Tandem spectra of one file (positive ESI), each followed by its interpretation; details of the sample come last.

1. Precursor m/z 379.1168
(379.1177, 0.28) <C22H19O6+ precursor>, (286.0785, 0.13), (285.0750, 0.65) <C16H13O5+ loss of C6H6O>, (274.0783, 0.07), (273.0752, 0.37) <C15H13O5+>
(268.1777, 0.05), (267.1736, 0.16), (259.0597, 0.05) <C14H11O5+>, (211.1120, 0.05) <C15H15O+>, (191.0340, 0.06) <C10H7O4+>
(184.0325, 0.09), (183.0289, 1.00) <C8H7O5+>, (166.0215, 0.06), (165.0182, 0.56) <C8H5O4+>, (153.0183, 0.07) <C7H5O4+>
(147.0441, 0.05) <C9H7O2+>, (126.0222, 0.08), (107.0491, 0.20) <C7H7O+>
-> Likely formula C22H18O6 ([M+H]+, ion C22H19O6+). Class: Diarylheptanoids. Estimated probability 0.98. Eluted at 260 s.
Ranked candidates for C22H18O6 [M+H]+: Phelligrin A, O=C1CC(c2ccc(O)cc2)Oc2cc(O)c(Cc3ccccc3O)c(O)c21 (0.13); O=C1CC(c2ccc(O)cc2)Oc2c(Cc3ccccc3O)c(O)cc(O)c21 (in silico) (0.04); none of these (0.83)

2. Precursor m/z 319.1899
(319.1899, 0.09) <C19H27O4+ precursor>, (302.1824, 0.06), (301.1791, 0.23) <C19H25O3+ loss of H2O>, (284.1720, 0.05), (283.1685, 0.20) <C19H23O2+ loss of 2 H2O>
(273.1482, 0.04) <C17H21O3+ loss of C2H6O>, (255.1739, 0.04) <C18H23O+ loss of CH2O2 + H2O>, (203.1068, 0.24) <C13H15O2+>, (191.1067, 0.05) <C12H15O2+>, (189.0911, 0.09) <C12H13O2+>
(177.0910, 0.10) <C11H13O2+>, (166.0945, 0.12), (165.0910, 1.00) <C10H13O2+>, (149.0961, 0.13) <C10H13O+>, (137.0963, 0.04) <C9H13O+>
(125.0962, 0.06) <C8H13O+>, (97.1012, 0.04) <C7H13+>, (93.0699, 0.05) <C7H9+>
-> Ion formula C19H27O4+; adduct and structure open. Estimated probability 1.00. Eluted at 263 s.

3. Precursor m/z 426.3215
(374.2769, 0.32), (373.2735, 1.00) <C24H37O3+ loss of 2 H2O + NH3>, (356.2663, 0.29), (355.2629, 0.92) <C24H35O2+ loss of H9NO3>, (337.2519, 0.08) <C24H33O+ loss of H11NO4>
(261.1842, 0.08), (247.1688, 0.13), (231.1740, 0.09) <C16H23O+>, (213.1638, 0.12) <C16H21+>, (207.1379, 0.07) <C13H19O2+>
(161.1323, 0.14) <C12H17+>, (159.1167, 0.13) <C12H15+>, (147.1168, 0.14) <C11H15+>, (145.1012, 0.10) <C11H13+>, (133.1013, 0.09) <C10H13+>
(121.1012, 0.07) <C9H13+>, (119.0856, 0.07) <C9H11+>, (107.0855, 0.10) <C8H11+>
-> [M+NH4]+ of C24H40O5: cholic acid, CC(CCC(=O)O)C1CCC2C3C(O)CC4CC(O)CCC4(C)C3CC(O)C12C, or an isomer much like it. Class: Steroids and steroid derivatives. Estimated probability 0.98. Eluted at 258 s.
Ranked candidates for C24H40O5 [M+NH4]+: cholic acid, CC(CCC(=O)O)C1CCC2C3C(O)CC4CC(O)CCC4(C)C3CC(O)C12C (0.45); Muricholic acid, CC(CCC(=O)O)C1CCC2C3C(O)C(O)C4CC(O)CCC4(C)C3CCC12C (0.10); CC(CCC(=O)O)C1C(O)CC2C3C(O)CC4CCCCC4(C)C3CC(O)C21C (0.07); CC(CCC(=O)O)C1CC(O)C2C3CCC4CC(O)CCC4(C)C3C(O)CC12C (0.05); 1,3,12-Trihydroxycholan-24-oic acid, CC(CCC(=O)O)C1CCC2C3CCC4CC(O)CC(O)C4(C)C3CC(O)C12C (0.04); none of these (0.29)

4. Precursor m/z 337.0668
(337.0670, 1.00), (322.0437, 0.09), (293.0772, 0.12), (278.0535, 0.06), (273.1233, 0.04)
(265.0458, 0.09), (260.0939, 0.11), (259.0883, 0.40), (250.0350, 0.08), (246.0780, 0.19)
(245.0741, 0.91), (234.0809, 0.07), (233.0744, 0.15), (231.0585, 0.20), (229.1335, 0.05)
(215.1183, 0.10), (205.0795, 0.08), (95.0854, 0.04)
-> No confident match or formula. Eluted at 258 s.

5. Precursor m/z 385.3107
(385.3132, 0.25) <C26H41O2+ precursor>, (369.2426, 0.22), (368.3032, 0.37), (367.2996, 1.00) <C26H39O+ loss of H2O>, (349.2888, 0.30) <C26H37+ loss of 2 H2O>
(213.1639, 0.27) <C16H21+>, (159.1169, 0.26) <C12H15+>, (147.1170, 0.23) <C11H15+>, (145.1013, 0.30) <C11H13+>, (133.1013, 0.20) <C10H13+>
(121.1013, 0.25) <C9H13+>, (119.0857, 0.21) <C9H11+>, (113.0961, 0.51) <C7H13O+>, (109.1013, 0.21) <C8H13+>, (107.0856, 0.27) <C8H11+>
(95.0855, 0.33) <C7H11+>, (85.0285, 0.32) <C4H5O2+>, (81.0700, 0.25) <C6H9+>
-> Ion formula C26H41O2+; adduct and structure open. Class: Steroids and steroid derivatives. Estimated probability 1.00. Eluted at 265 s.

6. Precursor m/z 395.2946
(395.2945, 1.00) <C27H39O2+ precursor>, (225.1637, 0.08) <C17H21+>, (211.1482, 0.14) <C16H19+>, (197.1326, 0.14) <C15H17+>, (183.1170, 0.08) <C14H15+>
(171.1167, 0.09) <C13H15+>, (159.1168, 0.12) <C12H15+>, (157.1011, 0.50) <C12H13+>, (145.1013, 0.17) <C11H13+>, (143.0857, 0.10) <C11H11+>
(131.0857, 0.11) <C10H11+>, (109.1012, 0.10) <C8H13+>, (107.0855, 0.09) <C8H11+>, (105.0699, 0.10) <C8H9+>, (97.1011, 0.11) <C7H13+>
(95.0855, 0.16) <C7H11+>, (93.0698, 0.08) <C7H9+>, (81.0700, 0.65) <C6H9+>
-> Ion formula C27H39O2+; adduct and structure open. Class: Steroids and steroid derivatives. Estimated probability 1.00. Eluted at 267 s.

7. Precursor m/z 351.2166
(333.2054, 0.28) <C20H29O4+ loss of H2O>, (306.2135, 0.23), (305.2103, 1.00) <C19H29O3+ loss of CH2O2>, (288.2035, 0.16), (287.1998, 0.64) <C19H27O2+ loss of CH2O2 + H2O>
(259.2054, 0.20) <C18H27O+ loss of C2H4O4>, (241.1947, 0.14) <C18H25+>, (229.1949, 0.19) <C17H25+>, (223.1361, 0.14), (167.1067, 0.25) <C10H15O2+>
(159.1167, 0.12) <C12H15+>, (157.1012, 0.21) <C12H13+>, (149.1325, 0.24) <C11H17+>, (135.1169, 0.25) <C10H15+>, (125.0962, 0.17) <C8H13O+>
(107.0856, 0.24) <C8H11+>, (95.0855, 0.14) <C7H11+>, (81.0700, 0.12) <C6H9+>
-> Likely formula C20H30O5 ([M+H]+, ion C20H31O5+). Estimated probability 0.95. Eluted at 264 s.

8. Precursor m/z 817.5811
(374.2768, 0.30), (373.2734, 1.00) <C24H37O3+>, (356.2661, 0.19), (355.2628, 0.68) <C24H35O2+>, (337.2517, 0.07) <C24H33O+>
(261.1843, 0.08) <C17H25O2+>, (247.1688, 0.13) <C16H23O2+>, (245.1531, 0.06) <C16H21O2+>, (231.1740, 0.06) <C16H23O+>, (213.1637, 0.08) <C16H21+>
(211.1481, 0.06) <C16H19+>, (199.1482, 0.05) <C15H19+>, (161.1322, 0.08) <C12H17+>, (159.1167, 0.09) <C12H15+>, (147.1168, 0.09) <C11H15+>
(145.1012, 0.06) <C11H13+>, (133.1012, 0.06) <C10H13+>, (107.0854, 0.07) <C8H11+>
-> Ion formula C48H81O10+; adduct and structure open. Class: Steroids and steroid derivatives. Estimated probability 1.00. Eluted at 259 s.
Ranked candidates for C24H40O5 [2M+H]+: cholic acid, CC(CCC(=O)O)C1CCC2C3C(O)CC4CC(O)CCC4(C)C3CC(O)C12C (0.30); none of these (0.70)

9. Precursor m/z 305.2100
(305.2103, 0.51) <C19H29O3+ precursor>, (236.1359, 0.10), (235.1328, 0.61) <C14H19O3+ loss of C5H10>, (229.1949, 0.22) <C17H25+ loss of C2H4O3>, (224.1382, 0.15)
(223.1331, 1.00) <C13H19O3+ loss of C6H10>, (217.1223, 0.12) <C14H17O2+ loss of C5H12O>, (205.1225, 0.20) <C13H17O2+>, (159.1168, 0.42) <C12H15+>, (153.0910, 0.21) <C9H13O2+>
(149.1326, 0.37) <C11H17+>, (147.1170, 0.52) <C11H15+>, (135.1170, 0.42) <C10H15+>, (133.1013, 0.10) <C10H13+>, (125.0963, 0.53) <C8H13O+>
(121.1013, 0.12) <C9H13+>, (107.0856, 0.23) <C8H11+>, (95.0855, 0.22) <C7H11+>
-> Ion formula C19H29O3+; adduct and structure open. Estimated probability 1.00. Eluted at 264 s.

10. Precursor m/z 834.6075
(426.3211, 0.06) <C24H44NO5+>, (391.2838, 0.05) <C24H39O4+>, (374.2767, 0.27), (373.2733, 1.00) <C24H37O3+>, (356.2662, 0.15)
(355.2628, 0.56) <C24H35O2+>, (337.2518, 0.05) <C24H33O+>, (319.2413, 0.03), (261.1842, 0.04), (247.1687, 0.06) <C16H23O2+>
(245.1531, 0.04), (231.1739, 0.04), (213.1637, 0.04), (161.1322, 0.04) <C12H17+>, (159.1166, 0.04) <C12H15+>
(147.1168, 0.04) <C11H15+>, (145.1012, 0.03), (107.0854, 0.03)
-> Ion formula C48H84NO10+; adduct and structure open. Estimated probability 0.95. Eluted at 261 s.

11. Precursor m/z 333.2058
(333.2059, 0.59) <C20H29O4+ precursor>, (315.1951, 1.00) <C20H27O3+ loss of H2O>, (287.1997, 0.52) <C19H27O2+ loss of CH2O2>, (279.2313, 0.27), (269.1893, 0.66) <C19H25O+ loss of CH2O2 + H2O>
(251.1793, 0.24) <C19H23+ loss of CH6O4>, (151.1118, 0.24) <C10H15O+>, (147.1170, 0.25) <C11H15+>, (133.1014, 0.28) <C10H13+>, (123.1170, 0.26) <C9H15+>
(121.1013, 0.30) <C9H13+>, (109.1013, 0.41) <C8H13+>, (107.0856, 0.36) <C8H11+>, (95.0856, 0.53) <C7H11+>, (93.0699, 0.26) <C7H9+>
(81.0700, 0.52) <C6H9+>, (69.0702, 0.23) <C5H9+>, (67.0546, 0.27) <C5H7+>
-> Ion formula C20H29O4+; adduct and structure open. Estimated probability 1.00. Eluted at 268 s.

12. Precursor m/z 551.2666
(473.3156, 0.03), (472.3119, 0.27), (471.3085, 0.76) <C27H44NaO5+ loss of SO3>, (455.3073, 0.05), (454.3011, 0.34)
(453.2978, 1.00) <C27H42NaO4+ loss of H2O4S>, (435.2874, 0.03)
-> Likely formula C27H44O8S ([M+Na]+, ion C27H44NaO8S+). Class: Steroids and steroid derivatives. Estimated probability 0.92. Eluted at 268 s.

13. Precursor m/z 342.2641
(342.2638, 0.43) <C19H36NO4+ precursor>, (297.1667, 0.05), (283.1897, 0.14) <C16H27O4+ loss of C3H9N>, (249.1633, 0.05), (217.1223, 0.06)
(181.1588, 0.06) <C12H21O+>, (177.0734, 0.07), (157.0495, 0.07) <C7H9O4+>, (144.1021, 0.03), (107.0855, 0.04)
(97.1012, 0.03), (95.0855, 0.04), (86.0318, 0.05), (85.0285, 1.00) <C4H5O2+>, (83.0856, 0.04)
(81.0700, 0.03), (73.0287, 0.03), (60.0812, 0.07) <C3H10N+>
-> acylcarnitine; CAR 12:1; C19H35NO4; [M+H]+. Eluted at 263 s.

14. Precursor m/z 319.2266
(319.2261, 0.48) <C20H31O3+ precursor>, (302.2181, 0.13), (301.2151, 0.50) <C20H29O2+ loss of H2O>, (274.2240, 0.24), (273.2208, 1.00) <C19H29O+ loss of CH2O2>
(256.2138, 0.16), (255.2103, 0.68) <C19H27+ loss of CH2O2 + H2O>, (199.1484, 0.18) <C15H19+>, (193.1226, 0.21) <C12H17O2+>, (151.1117, 0.27) <C10H15O+>
(147.1170, 0.25) <C11H15+>, (137.0600, 0.22) <C8H9O2+>, (133.1013, 0.18) <C10H13+>, (123.1169, 0.33) <C9H15+>, (109.1012, 0.38) <C8H13+>
(107.0855, 0.13) <C8H11+>, (95.0855, 0.14) <C7H11+>, (69.0702, 0.13) <C5H9+>
-> Ion formula C20H31O3+; adduct and structure open. Class: Prenol lipids. Estimated probability 1.00. Eluted at 269 s.

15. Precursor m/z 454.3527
(454.3568, 0.38) <C26H48NO5+ precursor>, (437.3045, 0.48), (187.1484, 0.51) <C14H19+>, (185.1327, 0.42) <C14H17+>, (175.1482, 0.52) <C13H19+>
(173.1327, 0.43) <C13H17+>, (163.1479, 0.45) <C12H19+>, (159.1167, 1.00) <C12H15+>, (147.1168, 0.42) <C11H15+>, (145.1012, 0.48) <C11H13+>
(135.1170, 0.40) <C10H15+>, (133.1015, 0.44) <C10H13+>, (121.1013, 0.43) <C9H13+>, (119.0857, 0.40) <C9H11+>, (109.1012, 0.45) <C8H13+>
(107.0855, 0.54) <C8H11+>, (95.0855, 0.82) <C7H11+>, (81.0699, 0.52) <C6H9+>
-> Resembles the [M+NH4]+ spectrum of a known compound (CCC1C(O)C2C(CC(O)C3(C)C(C(C)CC(C)C(=O)O)CCC23)C2(C)CCC(O)CC12, m/z 468.3684); the precursor differs by -CH2. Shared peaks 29, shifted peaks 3. Likely C26H44O5, observed as [M+NH4]+. The link is tentative. Eluted at 260 s.

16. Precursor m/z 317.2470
(300.2386, 0.25), (299.2358, 1.00) <C21H31O+ loss of H2O>, (299.2042, 0.16), (281.2257, 0.14) <C21H29+ loss of 2 H2O>, (271.2094, 0.17)
(253.1948, 0.19) <C19H25+ loss of C2H8O2>, (187.1484, 0.11) <C14H19+>, (173.1326, 0.18) <C13H17+>, (159.1169, 0.13) <C12H15+>, (147.1169, 0.17) <C11H15+>
(145.1014, 0.14) <C11H13+>, (133.1014, 0.19) <C10H13+>, (121.1013, 0.15) <C9H13+>, (109.1013, 0.18) <C8H13+>, (107.0856, 0.26) <C8H11+>
(105.0700, 0.13) <C8H9+>, (95.0856, 0.15) <C7H11+>, (81.0700, 0.14) <C6H9+>
-> Ion formula C21H33O2+; adduct and structure open. Estimated probability 1.00. Eluted at 258 s.

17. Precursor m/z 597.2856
(482.2934, 0.09), (466.2843, 0.08) <C22H44NO7S+>, (465.2863, 0.33), (464.2831, 1.00) <C22H42NO9+>, (340.2713, 0.04)
(339.2679, 0.15) <C24H35O+>, (321.2570, 0.07), (215.1793, 0.10) <C16H23+>, (208.0637, 0.12) <C7H14NO4S+>, (201.1639, 0.14) <C15H21+>
(189.1638, 0.05) <C14H21+>, (175.1482, 0.07) <C13H19+>, (161.1324, 0.06) <C12H17+>, (149.1325, 0.05) <C11H17+>, (147.1169, 0.05) <C11H15+>
(135.1169, 0.04) <C10H15+>, (126.0220, 0.34) <C2H8NO3S+>, (121.1012, 0.03)
-> [M+NH4]+ of C26H45NO9S2: Taurochenodeoxycholic acid 3-sulfate, CC(CCC(=O)NCCS(=O)(=O)O)C1CCC2C3C(O)CC4CC(OS(=O)(=O)O)CCC4(C)C3CCC12C, or an isomer much like it. Class: Steroids and steroid derivatives. Estimated probability 0.91. Eluted at 264 s.
Ranked candidates for C26H45NO9S2 [M+NH4]+: Taurochenodeoxycholic acid 3-sulfate, CC(CCC(=O)NCCS(=O)(=O)O)C1CCC2C3C(O)CC4CC(OS(=O)(=O)O)CCC4(C)C3CCC12C (0.38); Taurochenodeoxycholic acid 7-sulfate, CC(CCC(=O)NCCS(=O)(=O)O)C1CCC2C3C(OS(=O)(=O)O)CC4CC(O)CCC4(C)C3CCC12C (0.12); taurodeoxycholic acid 3-sulfate, CC(CCC(=O)NCCS(=O)(=O)O)C1CCC2C3CCC4CC(OS(=O)(=O)O)CCC4(C)C3CC(O)C12C (0.09); none of these (0.41)

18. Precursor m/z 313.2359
(295.2260, 1.00) <C18H31O3+ loss of H2O>, (277.2155, 0.60) <C18H29O2+ loss of 2 H2O>, (269.1894, 0.67), (267.1739, 0.45), (251.1791, 0.28)
(169.1224, 0.29) <C10H17O2+>, (163.1118, 0.33) <C11H15O+>, (147.0805, 0.38) <C10H11O+>, (141.1276, 0.57) <C9H17O+>, (135.1171, 0.24) <C10H15+>
(121.1014, 0.27) <C9H13+>, (109.1012, 0.27) <C8H13+>, (107.0855, 0.28) <C8H11+>, (99.0804, 0.49) <C6H11O+>, (95.0856, 0.35) <C7H11+>
(81.0700, 0.31) <C6H9+>, (71.0858, 0.47) <C5H11+>, (67.0546, 0.24) <C5H7+>
-> Ion formula C18H33O4+; adduct and structure open. Estimated probability 1.00. Eluted at 258 s.

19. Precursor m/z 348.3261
(348.3260, 1.00) <C23H42NO+ precursor>, (331.1880, 0.01), (303.1945, 0.03), (285.1847, 0.02), (269.1894, 0.01)
(267.1724, 0.01), (257.2666, 0.04), (257.1895, 0.02), (256.2631, 0.24) <C16H34NO+ loss of C7H8>, (149.0962, 0.01)
(121.1016, 0.01), (109.1012, 0.01), (107.0855, 0.02) <C8H11+>, (95.0854, 0.02), (92.0574, 0.03)
(91.0542, 0.45) <C7H7+>, (81.0700, 0.01), (58.0656, 0.15) <C3H8N+>
-> Likely formula C23H42NO ([M]+, ion C23H42NO+). Class: Benzene and substituted derivatives. Estimated probability 0.92. Eluted at 266 s.
Ranked candidates for C23H42NO [M]+: C[N+](C)(CCCCCCCCCCCCCCO)Cc1ccccc1 (in silico) (0.18); none of these (0.82)

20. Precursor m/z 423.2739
(423.2743, 0.12) <C24H39O6+ precursor>, (406.2670, 0.31), (405.2635, 1.00) <C24H37O5+ loss of H2O>, (369.2422, 0.10) <C24H33O3+ loss of 3 H2O>, (351.2316, 0.18) <C24H31O2+ loss of H8O4>
(341.2472, 0.29) <C23H33O2+ loss of CH6O4>, (323.2361, 0.14) <C23H31O+>, (159.1167, 0.13) <C12H15+>, (147.1169, 0.12) <C11H15+>, (145.1012, 0.15) <C11H13+>
(135.1169, 0.11) <C10H15+>, (133.1013, 0.10) <C10H13+>, (121.1013, 0.11) <C9H13+>, (107.0855, 0.13) <C8H11+>, (105.0699, 0.11) <C8H9+>
(95.0855, 0.24) <C7H11+>, (93.0698, 0.20) <C7H9+>, (81.0700, 0.13) <C6H9+>
-> Likely formula C24H38O6 ([M+H]+, ion C24H39O6+). Estimated probability 0.95. Eluted at 259 s.

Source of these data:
Organism: Mus musculus
MS platform: Q-Exactive
Preparation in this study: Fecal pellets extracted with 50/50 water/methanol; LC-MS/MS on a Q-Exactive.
Material: feces
Medium: high-fat diet
Extract: 50/50 water/methanol
Latitude and longitude as deposited: 32.84 N, 117.26 W
Setting: On counter
Time: collection 2
Treatment: room air control
Genotype: LDLR knockout
Cage: 7
Dose: 6 weeks
Study: Mouse Fecal Metabolites
